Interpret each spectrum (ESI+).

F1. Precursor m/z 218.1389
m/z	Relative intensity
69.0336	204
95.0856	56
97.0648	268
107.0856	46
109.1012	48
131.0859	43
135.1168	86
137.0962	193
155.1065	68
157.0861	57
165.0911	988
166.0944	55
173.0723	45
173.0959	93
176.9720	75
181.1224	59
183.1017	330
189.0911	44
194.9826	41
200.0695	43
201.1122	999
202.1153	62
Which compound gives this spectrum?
Ion formula C10H20NO4+; adduct and structure open. Confidence 1.00. RT 3.0 min.
Peak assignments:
- m/z 201.1122 C10H17O4+ (loss of NH3)
- m/z 183.1017 C10H15O3+ (loss of H2O + NH3)
- m/z 165.0911 C10H13O2+ (loss of 2 H2O + NH3)
- m/z 157.0861 C8H13O3+ (loss of C2H7NO)
- m/z 155.1065 C9H15O2+ (loss of CH5NO2)
- m/z 137.0962 C9H13O+ (loss of CH7NO3)
- m/z 109.1012 C8H13+
- m/z 107.0856 C8H11+
- m/z 97.0648 C6H9O+
- m/z 95.0856 C7H11+
- m/z 69.0336 C4H5O+

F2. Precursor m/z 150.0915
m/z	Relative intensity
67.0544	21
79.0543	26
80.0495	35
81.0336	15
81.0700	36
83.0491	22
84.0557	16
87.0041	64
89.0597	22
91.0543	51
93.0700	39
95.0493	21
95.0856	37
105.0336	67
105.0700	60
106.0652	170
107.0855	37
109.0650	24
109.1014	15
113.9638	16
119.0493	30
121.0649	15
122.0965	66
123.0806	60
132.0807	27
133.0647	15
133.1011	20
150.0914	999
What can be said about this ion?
Ion formula C9H12NO+; adduct and structure open. Confidence 0.99. RT 2.7 min.
Peak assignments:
- m/z 150.0914 C9H12NO+ (precursor)
- m/z 133.0647 C9H9O+ (loss of NH3)
- m/z 132.0807 C9H10N+ (loss of H2O)
- m/z 123.0806 C8H11O+ (loss of HCN)
- m/z 122.0965 C8H12N+ (loss of CO)
- m/z 121.0649 C8H9O+ (loss of CH3N)
- m/z 119.0493 C8H7O+ (loss of CH5N)
- m/z 109.0650 C7H9O+ (loss of C2H3N)
- m/z 107.0855 C8H11+ (loss of HNCO)
- m/z 106.0652 C7H8N+ (loss of C2H4O)
- m/z 105.0700 C8H9+ (loss of CH3NO)
- m/z 105.0336 C7H5O+ (loss of C2H7N)
- m/z 95.0856 C7H11+ (loss of C2HNO)
- m/z 95.0493 C6H7O+ (loss of C3H5N)
- m/z 93.0700 C7H9+ (loss of C2H3NO)
- m/z 91.0543 C7H7+ (loss of C2H5NO)
- m/z 83.0491 C5H7O+ (loss of C4H5N)
- m/z 81.0700 C6H9+ (loss of C3H3NO)
- m/z 81.0336 C5H5O+ (loss of C4H7N)
- m/z 80.0495 C5H6N+ (loss of C4H6O)
- m/z 79.0543 C6H7+ (loss of C3H5NO)
- m/z 67.0544 C5H7+ (loss of C4H5NO)

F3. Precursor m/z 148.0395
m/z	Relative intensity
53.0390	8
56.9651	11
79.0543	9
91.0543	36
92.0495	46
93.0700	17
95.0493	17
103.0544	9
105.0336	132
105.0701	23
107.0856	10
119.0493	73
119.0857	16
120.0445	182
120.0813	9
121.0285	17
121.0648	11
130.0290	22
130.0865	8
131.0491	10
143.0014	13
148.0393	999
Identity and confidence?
Ion formula C8H6NO2+; adduct and structure open. Confidence 1.00. RT 2.8 min.
Chance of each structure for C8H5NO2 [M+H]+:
- Isatin, O=C1C(O)=Nc2ccccc21: 0.22
- Phthalimide, O=C1N=C(O)c2ccccc21: 0.09
- none of these: 0.69
Peak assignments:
- m/z 148.0393 C8H6NO2+ (precursor)
- m/z 121.0285 C7H5O2+ (loss of HCN)
- m/z 120.0445 C7H6NO+ (loss of CO)
- m/z 105.0336 C7H5O+ (loss of HNCO)
- m/z 92.0495 C6H6N+ (loss of C2O2)

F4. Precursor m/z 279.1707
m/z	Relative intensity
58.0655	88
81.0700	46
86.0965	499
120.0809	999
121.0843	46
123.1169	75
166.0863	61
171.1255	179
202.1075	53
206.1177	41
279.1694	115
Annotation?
Likely formula C15H22N2O3 ([M+H]+, ion C15H23N2O3+). Class: Carboxylic acids and derivatives. Confidence 0.99. RT 3.0 min.
Peak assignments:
- m/z 279.1694 C15H23N2O3+ (precursor)
- m/z 206.1177 C12H16NO2+ (loss of C3H7NO)
- m/z 166.0863 C9H12NO2+
- m/z 120.0809 C8H10N+
- m/z 86.0965 C5H12N+
- m/z 81.0700 C6H9+
- m/z 58.0655 C3H8N+

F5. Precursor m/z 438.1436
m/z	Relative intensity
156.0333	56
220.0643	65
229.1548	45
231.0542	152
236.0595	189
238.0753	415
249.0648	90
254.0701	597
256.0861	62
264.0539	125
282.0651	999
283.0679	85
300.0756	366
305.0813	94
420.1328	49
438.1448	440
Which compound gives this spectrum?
No annotation. RT 2.8 min.

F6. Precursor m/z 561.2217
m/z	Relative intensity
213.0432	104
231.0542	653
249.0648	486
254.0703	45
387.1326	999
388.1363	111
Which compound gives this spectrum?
Unassigned. RT 2.8 min.

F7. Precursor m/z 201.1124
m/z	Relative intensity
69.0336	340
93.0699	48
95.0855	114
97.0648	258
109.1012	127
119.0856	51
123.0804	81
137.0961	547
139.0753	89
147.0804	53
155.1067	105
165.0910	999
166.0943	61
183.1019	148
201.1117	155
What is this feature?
Ion formula C10H17O4+; adduct and structure open. Confidence 1.00. RT 2.9 min.
Peak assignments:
- m/z 201.1117 C10H17O4+ (precursor)
- m/z 183.1019 C10H15O3+ (loss of H2O)
- m/z 165.0910 C10H13O2+ (loss of 2 H2O)
- m/z 155.1067 C9H15O2+ (loss of CH2O2)
- m/z 147.0804 C10H11O+ (loss of 3 H2O)
- m/z 139.0753 C8H11O2+ (loss of C2H6O2)
- m/z 137.0961 C9H13O+ (loss of CH2O2 + H2O)
- m/z 123.0804 C8H11O+ (loss of C2H6O3)
- m/z 119.0856 C9H11+ (loss of CH6O4)
- m/z 109.1012 C8H13+ (loss of C2H4O4)
- m/z 97.0648 C6H9O+
- m/z 95.0855 C7H11+
- m/z 93.0699 C7H9+
- m/z 69.0336 C4H5O+

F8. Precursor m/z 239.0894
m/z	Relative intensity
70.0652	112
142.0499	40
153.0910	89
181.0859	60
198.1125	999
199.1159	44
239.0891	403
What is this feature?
Unassigned. RT 2.9 min.

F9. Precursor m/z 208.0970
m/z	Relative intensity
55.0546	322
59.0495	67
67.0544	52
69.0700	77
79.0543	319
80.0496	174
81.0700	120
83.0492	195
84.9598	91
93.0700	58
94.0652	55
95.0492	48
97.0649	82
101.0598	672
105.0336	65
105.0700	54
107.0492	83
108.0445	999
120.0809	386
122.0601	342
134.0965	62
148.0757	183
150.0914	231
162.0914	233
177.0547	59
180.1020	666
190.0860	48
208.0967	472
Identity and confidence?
Ion formula C11H14NO3+; adduct and structure open. Confidence 0.99. RT 2.7 min.
Peak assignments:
- m/z 208.0967 C11H14NO3+ (precursor)
- m/z 190.0860 C11H12NO2+ (loss of H2O)
- m/z 180.1020 C10H14NO2+ (loss of CO)
- m/z 177.0547 C10H9O3+ (loss of CH5N)
- m/z 162.0914 C10H12NO+ (loss of CH2O2)
- m/z 150.0914 C9H12NO+ (loss of C2H2O2)
- m/z 148.0757 C9H10NO+ (loss of C2H4O2)
- m/z 134.0965 C9H12N+ (loss of C2H2O3)
- m/z 122.0601 C7H8NO+ (loss of C4H6O2)
- m/z 120.0809 C8H10N+ (loss of C3H4O3)
- m/z 108.0445 C6H6NO+
- m/z 107.0492 C7H7O+
- m/z 105.0700 C8H9+
- m/z 105.0336 C7H5O+
- m/z 101.0598 C5H9O2+
- m/z 97.0649 C6H9O+
- m/z 95.0492 C6H7O+
- m/z 94.0652 C6H8N+
- m/z 93.0700 C7H9+
- m/z 83.0492 C5H7O+
- m/z 81.0700 C6H9+
- m/z 80.0496 C5H6N+
- m/z 79.0543 C6H7+
- m/z 69.0700 C5H9+
- m/z 67.0544 C5H7+
- m/z 59.0495 C3H7O+
- m/z 55.0546 C4H7+

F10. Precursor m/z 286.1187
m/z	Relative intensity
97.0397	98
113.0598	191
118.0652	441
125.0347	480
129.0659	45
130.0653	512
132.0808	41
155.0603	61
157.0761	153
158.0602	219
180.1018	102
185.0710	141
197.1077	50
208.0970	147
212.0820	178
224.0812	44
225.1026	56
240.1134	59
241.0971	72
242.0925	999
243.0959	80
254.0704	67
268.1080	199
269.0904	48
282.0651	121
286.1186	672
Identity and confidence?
Likely formula C15H15N3O3 ([M+H]+, ion C15H16N3O3+). Confidence 0.86. RT 2.7 min.
Chance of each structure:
- CC(O)C1NC(=O)C(=Cc2c[nH]c3ccccc23)NC1=O as [M+H]+ (in silico): 0.11
- CC(O)C1NC(=O)C2CC3(O)c4ccccc4NC3N2C1=O as [M+H-H2O]+: 0.05
- 3-(3-hydroxypropylamino)-4-(1H-indol-3-yl)pyrrole-2,5-dione, O=C1NC(=O)C(c2c[nH]c3ccccc23)=C1NCCCO as [M+H]+: 0.04
- none of these: 0.80
Peak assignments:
- m/z 286.1186 C15H16N3O3+ (precursor)
- m/z 268.1080 C15H14N3O2+ (loss of H2O)
- m/z 242.0925 C13H12N3O2+ (loss of C2H4O)
- m/z 241.0971 C14H13N2O2+ (loss of CH3NO)
- m/z 240.1134 C14H14N3O+ (loss of CH2O2)
- m/z 225.1026 C14H13N2O+ (loss of CH3NO2)
- m/z 224.0812 C13H10N3O+ (loss of C2H6O2)
- m/z 212.0820 C12H10N3O+ (loss of C3H6O2)
- m/z 208.0970 C11H14NO3+ (loss of C4H2N2)
- m/z 197.1077 C13H13N2+ (loss of C2H3NO3)
- m/z 185.0710 C11H9N2O+
- m/z 158.0602 C10H8NO+
- m/z 157.0761 C10H9N2+
- m/z 155.0603 C10H7N2+
- m/z 132.0808 C9H10N+
- m/z 130.0653 C9H8N+
- m/z 129.0659 C5H9N2O2+
- m/z 125.0347 C5H5N2O2+
- m/z 118.0652 C8H8N+
- m/z 113.0598 C6H9O2+
- m/z 97.0397 C4H5N2O+

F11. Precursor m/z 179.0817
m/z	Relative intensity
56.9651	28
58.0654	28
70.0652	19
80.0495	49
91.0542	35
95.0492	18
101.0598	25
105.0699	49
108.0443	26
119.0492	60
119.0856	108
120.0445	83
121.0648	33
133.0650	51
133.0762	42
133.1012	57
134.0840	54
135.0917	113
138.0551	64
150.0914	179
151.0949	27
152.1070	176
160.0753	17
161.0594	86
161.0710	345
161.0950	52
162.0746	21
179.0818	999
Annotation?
Ion formula C9H11N2O2+; adduct and structure open. Confidence 1.00. RT 2.9 min.
Peak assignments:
- m/z 179.0818 C9H11N2O2+ (precursor)
- m/z 161.0710 C9H9N2O+ (loss of H2O)
- m/z 138.0551 C7H8NO2+ (loss of C2H3N)
- m/z 135.0917 C8H11N2+ (loss of CO2)
- m/z 134.0840 C8H10N2+•
- m/z 133.0762 C8H9N2+ (loss of CH2O2)
- m/z 121.0648 C8H9O+ (loss of CH2N2O)
- m/z 120.0445 C7H6NO+ (loss of C2H5NO)
- m/z 119.0492 C8H7O+ (loss of CH4N2O)
- m/z 108.0443 C6H6NO+ (loss of C3H5NO)
- m/z 105.0699 C8H9+ (loss of CH2N2O2)
- m/z 101.0598 C5H9O2+ (loss of C4H2N2)
- m/z 95.0492 C6H7O+ (loss of C3H4N2O)
- m/z 91.0542 C7H7+ (loss of C2H4N2O2)
- m/z 80.0495 C5H6N+ (loss of C4H5NO2)
- m/z 70.0652 C4H8N+
- m/z 58.0654 C3H8N+

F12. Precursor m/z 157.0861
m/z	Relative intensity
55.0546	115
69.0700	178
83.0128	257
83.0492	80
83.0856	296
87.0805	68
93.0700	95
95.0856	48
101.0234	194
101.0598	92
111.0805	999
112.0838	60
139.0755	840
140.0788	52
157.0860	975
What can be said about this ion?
Ion formula C8H13O3+; adduct and structure open. Confidence 1.00. RT 2.7 min.
Peak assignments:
- m/z 157.0860 C8H13O3+ (precursor)
- m/z 139.0755 C8H11O2+ (loss of H2O)
- m/z 111.0805 C7H11O+ (loss of CH2O2)
- m/z 101.0598 C5H9O2+ (loss of C3H4O)
- m/z 101.0234 C4H5O3+ (loss of C4H8)
- m/z 95.0856 C7H11+ (loss of CH2O3)
- m/z 93.0700 C7H9+ (loss of CH2O2 + H2O)
- m/z 87.0805 C5H11O+ (loss of C3H2O2)
- m/z 83.0856 C6H11+ (loss of C2H2O3)
- m/z 83.0492 C5H7O+ (loss of C3H6O2)
- m/z 83.0128 C4H3O2+ (loss of C4H10O)
- m/z 69.0700 C5H9+ (loss of C3H4O3)
- m/z 55.0546 C4H7+

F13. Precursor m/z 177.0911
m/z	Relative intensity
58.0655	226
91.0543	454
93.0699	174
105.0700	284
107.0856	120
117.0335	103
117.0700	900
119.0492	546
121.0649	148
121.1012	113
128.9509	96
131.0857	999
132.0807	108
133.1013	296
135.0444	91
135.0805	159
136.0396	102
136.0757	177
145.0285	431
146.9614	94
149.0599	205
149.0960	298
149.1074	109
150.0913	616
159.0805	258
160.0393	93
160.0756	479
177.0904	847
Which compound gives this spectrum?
Ion formula C11H13O2+; adduct and structure open. Confidence 1.00. RT 2.7 min.
Chance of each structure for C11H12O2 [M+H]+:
- Allyl phenylacetate, C=CCOC(=O)Cc1ccccc1: 0.10
- 9-ethenylspiro[4.4]non-7-ene-1,4-dione, C=CC1C=CCC12C(=O)CCC2=O: 0.09
- 4,8-dimethylbicyclo[3.3.1]nona-3,7-diene-2,6-dione, CC1=CC(=O)C2CC1C(=O)C=C2C: 0.03
- none of these: 0.78
Peak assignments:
- m/z 177.0904 C11H13O2+ (precursor)
- m/z 159.0805 C11H11O+ (loss of H2O)
- m/z 149.0960 C10H13O+ (loss of CO)
- m/z 149.0599 C9H9O2+ (loss of C2H4)
- m/z 135.0805 C9H11O+ (loss of C2H2O)
- m/z 135.0444 C8H7O2+ (loss of C3H6)
- m/z 133.1013 C10H13+ (loss of CO2)
- m/z 131.0857 C10H11+ (loss of CH2O2)
- m/z 121.0649 C8H9O+ (loss of C3H4O)
- m/z 119.0492 C8H7O+ (loss of C3H6O)
- m/z 117.0700 C9H9+ (loss of C2H4O2)
- m/z 117.0335 C8H5O+ (loss of C3H8O)
- m/z 107.0856 C8H11+ (loss of C3H2O2)
- m/z 105.0700 C8H9+ (loss of C3H4O2)
- m/z 93.0699 C7H9+ (loss of C4H4O2)
- m/z 91.0543 C7H7+ (loss of C4H6O2)

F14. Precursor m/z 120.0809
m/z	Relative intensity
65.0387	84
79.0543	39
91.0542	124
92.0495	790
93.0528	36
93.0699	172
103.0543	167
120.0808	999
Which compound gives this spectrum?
Ion formula C8H10N+; adduct and structure open. Confidence 1.00. RT 2.8 min.
Peak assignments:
- m/z 120.0808 C8H10N+ (precursor)
- m/z 103.0543 C8H7+ (loss of NH3)
- m/z 93.0699 C7H9+ (loss of HCN)
- m/z 92.0495 C6H6N+ (loss of C2H4)
- m/z 91.0542 C7H7+ (loss of CH3N)
- m/z 79.0543 C6H7+ (loss of C2H3N)
- m/z 65.0387 C5H5+ (loss of C3H5N)

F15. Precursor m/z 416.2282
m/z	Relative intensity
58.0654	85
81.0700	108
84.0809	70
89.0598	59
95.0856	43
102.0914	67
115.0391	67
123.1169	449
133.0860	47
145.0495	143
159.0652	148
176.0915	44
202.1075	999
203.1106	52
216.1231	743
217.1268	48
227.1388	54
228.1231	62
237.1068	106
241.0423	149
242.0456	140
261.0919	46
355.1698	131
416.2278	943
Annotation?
Likely formula C20H33NO8 ([M+H]+, ion C20H34NO8+). Confidence 0.92. RT 2.9 min.
Peak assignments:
- m/z 416.2278 C20H34NO8+ (precursor)
- m/z 228.1231 C11H18NO4+
- m/z 216.1231 C10H18NO4+
- m/z 202.1075 C9H16NO4+
- m/z 176.0915 C7H14NO4+
- m/z 159.0652 C7H11O4+
- m/z 145.0495 C6H9O4+
- m/z 133.0860 C6H13O3+
- m/z 115.0391 C5H7O3+
- m/z 102.0914 C5H12NO+
- m/z 95.0856 C7H11+
- m/z 89.0598 C4H9O2+
- m/z 84.0809 C5H10N+
- m/z 81.0700 C6H9+
- m/z 58.0654 C3H8N+

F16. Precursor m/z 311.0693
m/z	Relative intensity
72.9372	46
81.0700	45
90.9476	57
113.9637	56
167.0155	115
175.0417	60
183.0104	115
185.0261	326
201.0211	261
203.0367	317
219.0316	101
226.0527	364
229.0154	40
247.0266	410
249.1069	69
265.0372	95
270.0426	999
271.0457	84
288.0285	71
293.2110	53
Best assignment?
No annotation. RT 2.9 min.

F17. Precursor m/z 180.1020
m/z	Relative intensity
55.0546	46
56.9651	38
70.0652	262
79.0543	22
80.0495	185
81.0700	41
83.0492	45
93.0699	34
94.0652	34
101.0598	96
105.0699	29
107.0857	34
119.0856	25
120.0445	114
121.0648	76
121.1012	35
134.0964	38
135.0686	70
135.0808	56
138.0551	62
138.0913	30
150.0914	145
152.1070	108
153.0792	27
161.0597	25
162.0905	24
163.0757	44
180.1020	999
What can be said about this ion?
Ion formula C10H14NO2+; adduct and structure open. Confidence 0.99. RT 2.9 min.
Peak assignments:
- m/z 180.1020 C10H14NO2+ (precursor)
- m/z 163.0757 C10H11O2+ (loss of NH3)
- m/z 162.0905 C10H12NO+ (loss of H2O)
- m/z 153.0792 C8H11NO2+•
- m/z 152.1070 C9H14NO+ (loss of CO)
- m/z 150.0914 C9H12NO+ (loss of CH2O)
- m/z 138.0913 C8H12NO+ (loss of C2H2O)
- m/z 138.0551 C7H8NO2+ (loss of C3H6)
- m/z 135.0808 C9H11O+ (loss of CH3NO)
- m/z 135.0686 C8H9NO+•
- m/z 134.0964 C9H12N+ (loss of CH2O2)
- m/z 121.0648 C8H9O+ (loss of C2H5NO)
- m/z 120.0445 C7H6NO+ (loss of C3H8O)
- m/z 119.0856 C9H11+ (loss of CH3NO2)
- m/z 107.0857 C8H11+ (loss of C2H3NO2)
- m/z 105.0699 C8H9+ (loss of C2H5NO2)
- m/z 101.0598 C5H9O2+ (loss of C5H5N)
- m/z 94.0652 C6H8N+ (loss of C4H6O2)
- m/z 93.0699 C7H9+ (loss of C3H5NO2)
- m/z 83.0492 C5H7O+ (loss of C5H7NO)
- m/z 81.0700 C6H9+ (loss of C4H5NO2)
- m/z 80.0495 C5H6N+
- m/z 79.0543 C6H7+
- m/z 70.0652 C4H8N+
- m/z 55.0546 C4H7+

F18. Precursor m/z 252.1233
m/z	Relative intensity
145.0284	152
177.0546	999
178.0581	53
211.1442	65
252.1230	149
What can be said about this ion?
Ion formula C13H18NO4+; adduct and structure open. Class: Cinnamic acids and derivatives. Confidence 0.98. RT 2.8 min.
Peak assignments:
- m/z 252.1230 C13H18NO4+ (precursor)
- m/z 177.0546 C10H9O3+ (loss of C3H9NO)

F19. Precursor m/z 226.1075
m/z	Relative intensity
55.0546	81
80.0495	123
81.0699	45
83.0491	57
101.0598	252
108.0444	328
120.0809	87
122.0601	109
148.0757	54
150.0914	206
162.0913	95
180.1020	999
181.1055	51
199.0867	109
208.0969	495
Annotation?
Likely formula C11H15NO4 ([M+H]+, ion C11H16NO4+). Confidence 0.99. RT 2.7 min.
Chance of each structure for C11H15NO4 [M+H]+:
- 5-[2-formyl-5-(hydroxymethyl)pyrrol-1-yl]pentanoic acid, O=Cc1ccc(CO)n1CCCCC(=O)O (in silico): 0.11
- none of these: 0.89
Peak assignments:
- m/z 208.0969 C11H14NO3+ (loss of H2O)
- m/z 180.1020 C10H14NO2+ (loss of CH2O2)
- m/z 162.0913 C10H12NO+ (loss of CH2O2 + H2O)
- m/z 150.0914 C9H12NO+ (loss of C2H4O3)
- m/z 148.0757 C9H10NO+ (loss of C2H6O3)
- m/z 122.0601 C7H8NO+
- m/z 120.0809 C8H10N+
- m/z 108.0444 C6H6NO+
- m/z 101.0598 C5H9O2+
- m/z 83.0491 C5H7O+
- m/z 81.0699 C6H9+
- m/z 80.0495 C5H6N+
- m/z 55.0546 C4H7+

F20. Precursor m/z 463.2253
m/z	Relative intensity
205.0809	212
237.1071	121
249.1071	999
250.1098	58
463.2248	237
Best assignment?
No annotation. RT 2.9 min.

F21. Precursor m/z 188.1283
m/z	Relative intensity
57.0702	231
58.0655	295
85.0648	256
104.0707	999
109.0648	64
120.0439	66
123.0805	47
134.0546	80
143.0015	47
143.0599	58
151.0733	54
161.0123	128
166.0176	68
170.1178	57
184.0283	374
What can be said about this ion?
Likely formula C9H17NO3 ([M+H]+, ion C9H18NO3+). Class: Carboxylic acids and derivatives. Confidence 0.95. RT 2.8 min.
Peak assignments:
- m/z 170.1178 C9H16NO2+ (loss of H2O)
- m/z 123.0805 C8H11O+ (loss of CH7NO2)
- m/z 109.0648 C7H9O+ (loss of C2H9NO2)
- m/z 104.0707 C4H10NO2+ (loss of C5H8O)
- m/z 85.0648 C5H9O+
- m/z 58.0655 C3H8N+
- m/z 57.0702 C4H9+

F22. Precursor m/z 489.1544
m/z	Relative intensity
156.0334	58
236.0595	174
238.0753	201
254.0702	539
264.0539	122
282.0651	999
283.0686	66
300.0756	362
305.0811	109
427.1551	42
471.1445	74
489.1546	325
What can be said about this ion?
No annotation. RT 2.8 min.

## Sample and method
Species: Alternaria
Mass spectrometer: Q Exactive
Method: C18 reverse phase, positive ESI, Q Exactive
Time: 3 weeks
Material: fungal culture extract
Extract: ethyl acetate
Title: Chemical and Genetic Fungal Diversity
Accession: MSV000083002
